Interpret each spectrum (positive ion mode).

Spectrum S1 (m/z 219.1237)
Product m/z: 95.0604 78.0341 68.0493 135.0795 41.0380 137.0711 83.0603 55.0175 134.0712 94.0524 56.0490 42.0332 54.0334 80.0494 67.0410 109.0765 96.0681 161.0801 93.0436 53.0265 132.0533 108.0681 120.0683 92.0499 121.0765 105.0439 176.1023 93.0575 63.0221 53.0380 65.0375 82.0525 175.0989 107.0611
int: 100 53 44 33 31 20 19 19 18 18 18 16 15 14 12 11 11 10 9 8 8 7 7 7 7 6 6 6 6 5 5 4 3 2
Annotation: Tentative composition C11H15N4O+. tR 3.4 min.

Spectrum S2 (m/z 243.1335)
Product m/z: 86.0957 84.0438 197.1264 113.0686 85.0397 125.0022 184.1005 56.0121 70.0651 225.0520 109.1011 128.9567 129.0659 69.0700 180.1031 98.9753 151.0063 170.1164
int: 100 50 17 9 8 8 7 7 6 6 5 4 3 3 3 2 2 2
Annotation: Peaks explained: 86.0957 C5H12N+, 84.0438 C4H6NO+. Ion C11H19N2O4+, likely [M+H]+ of C11H18N2O4; structure open. Likely class: Carboxylic acids and derivatives. tR 3.4 min.
Structure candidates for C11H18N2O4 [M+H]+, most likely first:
  CC(C)CC1NC(=O)C(CCC(=O)O)NC1=O 18%
  none of these 82%

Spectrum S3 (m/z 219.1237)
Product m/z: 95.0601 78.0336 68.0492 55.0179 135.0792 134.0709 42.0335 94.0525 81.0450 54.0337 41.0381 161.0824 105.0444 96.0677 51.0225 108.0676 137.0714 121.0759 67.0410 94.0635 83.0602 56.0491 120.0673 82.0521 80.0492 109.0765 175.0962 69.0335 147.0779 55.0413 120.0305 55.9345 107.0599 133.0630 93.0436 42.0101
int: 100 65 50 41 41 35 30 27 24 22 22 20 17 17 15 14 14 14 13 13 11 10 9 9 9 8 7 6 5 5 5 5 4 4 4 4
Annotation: Assigned ions: 95.0601 C5H7N2+, 78.0336 C5H4N+, 68.0492 C4H6N+. Tentative composition C11H15N4O+. tR 3.4 min.

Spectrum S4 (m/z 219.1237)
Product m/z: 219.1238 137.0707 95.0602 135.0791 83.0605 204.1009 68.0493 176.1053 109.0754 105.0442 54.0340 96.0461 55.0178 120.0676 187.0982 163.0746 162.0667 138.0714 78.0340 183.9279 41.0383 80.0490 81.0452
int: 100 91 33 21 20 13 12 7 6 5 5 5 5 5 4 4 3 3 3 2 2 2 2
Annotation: Peaks explained: 137.0707 C7H9N2O+, 95.0602 C5H7N2+, 83.0605 C4H7N2+. The ion is C11H15N4O+. tR 3.4 min.

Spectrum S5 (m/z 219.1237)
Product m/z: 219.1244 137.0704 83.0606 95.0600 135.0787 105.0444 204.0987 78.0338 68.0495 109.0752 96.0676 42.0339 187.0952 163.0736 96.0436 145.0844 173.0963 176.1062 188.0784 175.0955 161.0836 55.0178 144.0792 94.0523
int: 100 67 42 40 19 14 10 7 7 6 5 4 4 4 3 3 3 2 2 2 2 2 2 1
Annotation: Assigned ions: 137.0704 C7H9N2O+, 105.0444 C6H5N2+, 95.0600 C5H7N2+, 83.0606 C4H7N2+. The ion is C11H15N4O+. tR 3.5 min.

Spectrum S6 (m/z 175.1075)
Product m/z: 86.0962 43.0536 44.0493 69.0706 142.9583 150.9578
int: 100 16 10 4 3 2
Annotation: Peaks explained: 86.0962 C5H12N+, 44.0493 C2H6N+, 43.0536 C3H7+. Ion C7H15N2O3+, likely [M+H]+ of C7H14N2O3; structure open. tR 3.6 min.
Structure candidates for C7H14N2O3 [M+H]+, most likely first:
  CC(C)CC(NC(N)=O)C(=O)O 26%
  CC(C)CC(N)C(=O)NC(=O)O (in silico) 5%
  none of these 69%

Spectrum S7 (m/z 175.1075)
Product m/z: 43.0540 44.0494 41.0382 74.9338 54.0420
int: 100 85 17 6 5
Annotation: Main product ions: 44.0494 C2H6N+, 43.0540 C3H7+, 41.0382 C3H5+. Ion C7H15N2O3+, likely [M+H]+ of C7H14N2O3; structure open. Likely class: Carboxylic acids and derivatives. tR 3.6 min.
Structure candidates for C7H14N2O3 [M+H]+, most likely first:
  CC(C)CC(NC(N)=O)C(=O)O 12%
  carbamoyl (2S)-2-amino-4-methylpentanoate, CC(C)CC(N)C(=O)OC(N)=O 6%
  none of these 82%

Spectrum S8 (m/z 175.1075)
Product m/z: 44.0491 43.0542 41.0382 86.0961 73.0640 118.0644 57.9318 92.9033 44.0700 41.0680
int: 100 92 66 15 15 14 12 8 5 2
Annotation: Main product ions: 44.0491 C2H6N+, 43.0542 C3H7+. Ion C7H15N2O3+, likely [M+H]+ of C7H14N2O3; structure open. tR 3.6 min.
Structure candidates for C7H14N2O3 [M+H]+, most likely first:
  CC(C)CC(NC(N)=O)C(=O)O 12%
  carbamoyl (2S)-2-amino-4-methylpentanoate, CC(C)CC(N)C(=O)OC(N)=O 6%
  none of these 82%

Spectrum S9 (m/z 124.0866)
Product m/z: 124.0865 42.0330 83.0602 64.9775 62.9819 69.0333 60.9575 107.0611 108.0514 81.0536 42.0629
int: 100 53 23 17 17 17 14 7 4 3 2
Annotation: Peaks explained: 83.0602 C4H7N2+, 42.0330 C2H4N+. The ion is C6H10N3+. tR 4.1 min.

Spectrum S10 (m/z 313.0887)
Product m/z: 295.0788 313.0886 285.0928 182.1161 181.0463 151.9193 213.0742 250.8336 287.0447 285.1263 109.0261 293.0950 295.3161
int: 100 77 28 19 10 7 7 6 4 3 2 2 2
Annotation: Fragment formulas: 295.0788 C12H16NaO7+, 285.0928 C11H18NaO7+, 213.0742 C10H13O5+, 181.0463 C7H10NaO4+. Ion C12H18NaO8+, likely [M+Na]+ of C12H18O8; structure open. tR 4.2 min.

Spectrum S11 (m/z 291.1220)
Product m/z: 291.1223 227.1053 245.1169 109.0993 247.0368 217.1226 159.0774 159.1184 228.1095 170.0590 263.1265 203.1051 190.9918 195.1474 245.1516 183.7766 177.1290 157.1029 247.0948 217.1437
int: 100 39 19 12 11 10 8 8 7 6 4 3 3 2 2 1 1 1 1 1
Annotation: Peaks explained: 245.1169 C15H17O3+, 227.1053 C15H15O2+, 217.1226 C14H17O2+. The ion is C16H19O5+. tR 4.8 min.

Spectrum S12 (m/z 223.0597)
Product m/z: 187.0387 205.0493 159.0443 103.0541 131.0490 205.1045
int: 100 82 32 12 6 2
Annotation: Fragments: 205.0493 C11H9O4+, 187.0387 C11H7O3+. Ion C11H11O5+, likely [M+H]+ of C11H10O5; structure open. tR 4.9 min.
Structure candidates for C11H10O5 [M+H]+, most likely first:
  Ochratoxin beta, CC1Cc2ccc(C(=O)O)c(O)c2C(=O)O1 13%
  2-Succinylbenzoate, O=C(O)CCC(=O)c1ccccc1C(=O)O 6%
  CC1(O)Cc2c(C(=O)O)ccc(C(=O)O)c21 4%
  2-hydroxy-4-prop-2-enylbenzene-1,3-dicarboxylic acid, C=CCc1ccc(C(=O)O)c(O)c1C(=O)O 3%
  5-hydroxy-2,3-dihydro-1H-indene-4,6-dicarboxylic acid, O=C(O)c1cc2c(c(C(=O)O)c1O)CCC2 3%
  none of these 71%

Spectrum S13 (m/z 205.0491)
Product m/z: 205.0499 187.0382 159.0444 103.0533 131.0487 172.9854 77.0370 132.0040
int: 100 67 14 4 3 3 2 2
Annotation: Fragment formulas: 187.0382 C11H7O3+, 159.0444 C10H7O2+. The ion is C11H9O4+. Likely class: Coumarins and derivatives. tR 4.9 min.

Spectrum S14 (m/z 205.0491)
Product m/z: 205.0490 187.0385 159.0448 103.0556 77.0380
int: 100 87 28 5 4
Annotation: Main product ions: 187.0385 C11H7O3+, 77.0380 C6H5+. Ion C11H9O4+, likely [M+H]+ of C11H8O4; structure open. Likely class: Coumarins and derivatives. tR 4.9 min.

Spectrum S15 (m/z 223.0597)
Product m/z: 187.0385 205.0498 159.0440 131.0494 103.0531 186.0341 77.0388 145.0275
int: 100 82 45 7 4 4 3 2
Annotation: Peaks explained: 205.0498 C11H9O4+, 187.0385 C11H7O3+, 159.0440 C10H7O2+, 131.0494 C9H7O+, 103.0531 C8H7+. Ion C11H11O5+, likely [M+H]+ of C11H10O5; structure open. tR 4.9 min.
Structure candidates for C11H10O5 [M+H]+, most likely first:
  Ochratoxin beta, CC1Cc2ccc(C(=O)O)c(O)c2C(=O)O1 13%
  2-Succinylbenzoate, O=C(O)CCC(=O)c1ccccc1C(=O)O 6%
  CC1(O)Cc2c(C(=O)O)ccc(C(=O)O)c21 4%
  2-hydroxy-4-prop-2-enylbenzene-1,3-dicarboxylic acid, C=CCc1ccc(C(=O)O)c(O)c1C(=O)O 3%
  5-hydroxy-2,3-dihydro-1H-indene-4,6-dicarboxylic acid, O=C(O)c1cc2c(c(C(=O)O)c1O)CCC2 3%
  none of these 71%

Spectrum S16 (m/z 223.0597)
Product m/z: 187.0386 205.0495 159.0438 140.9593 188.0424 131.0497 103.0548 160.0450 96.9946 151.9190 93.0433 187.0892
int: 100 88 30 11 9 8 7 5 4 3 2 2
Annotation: Peaks explained: 205.0495 C11H9O4+, 187.0386 C11H7O3+. Ion C11H11O5+, likely [M+H]+ of C11H10O5; structure open. tR 5.0 min.
Structure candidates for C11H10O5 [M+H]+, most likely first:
  Ochratoxin beta, CC1Cc2ccc(C(=O)O)c(O)c2C(=O)O1 13%
  2-Succinylbenzoate, O=C(O)CCC(=O)c1ccccc1C(=O)O 6%
  CC1(O)Cc2c(C(=O)O)ccc(C(=O)O)c21 4%
  2-hydroxy-4-prop-2-enylbenzene-1,3-dicarboxylic acid, C=CCc1ccc(C(=O)O)c(O)c1C(=O)O 3%
  5-hydroxy-2,3-dihydro-1H-indene-4,6-dicarboxylic acid, O=C(O)c1cc2c(c(C(=O)O)c1O)CCC2 3%
  none of these 71%

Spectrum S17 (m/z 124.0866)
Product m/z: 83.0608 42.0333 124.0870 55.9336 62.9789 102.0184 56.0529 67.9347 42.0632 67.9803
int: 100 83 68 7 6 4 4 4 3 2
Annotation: Fragments: 83.0608 C4H7N2+, 42.0333 C2H4N+. The ion is C6H10N3+. tR 5.0 min.

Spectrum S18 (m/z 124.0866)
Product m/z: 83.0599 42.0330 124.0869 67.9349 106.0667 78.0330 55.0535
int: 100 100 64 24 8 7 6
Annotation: Fragments: 83.0599 C4H7N2+, 78.0330 C5H4N+, 42.0330 C2H4N+. The ion is C6H10N3+. tR 5.5 min.

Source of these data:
Source: Aspergillus section Flavi
Mass spectrometer: Agilent Quadrupole Time-of-Flight LC/MS
Preparation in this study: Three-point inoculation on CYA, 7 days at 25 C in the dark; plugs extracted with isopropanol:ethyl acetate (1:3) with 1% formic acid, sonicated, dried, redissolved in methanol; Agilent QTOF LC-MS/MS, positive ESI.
Material: agar culture plugs
Extract: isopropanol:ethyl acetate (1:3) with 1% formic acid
Time: 7 days
Medium: Czapek yeast agar (CYA)
Study: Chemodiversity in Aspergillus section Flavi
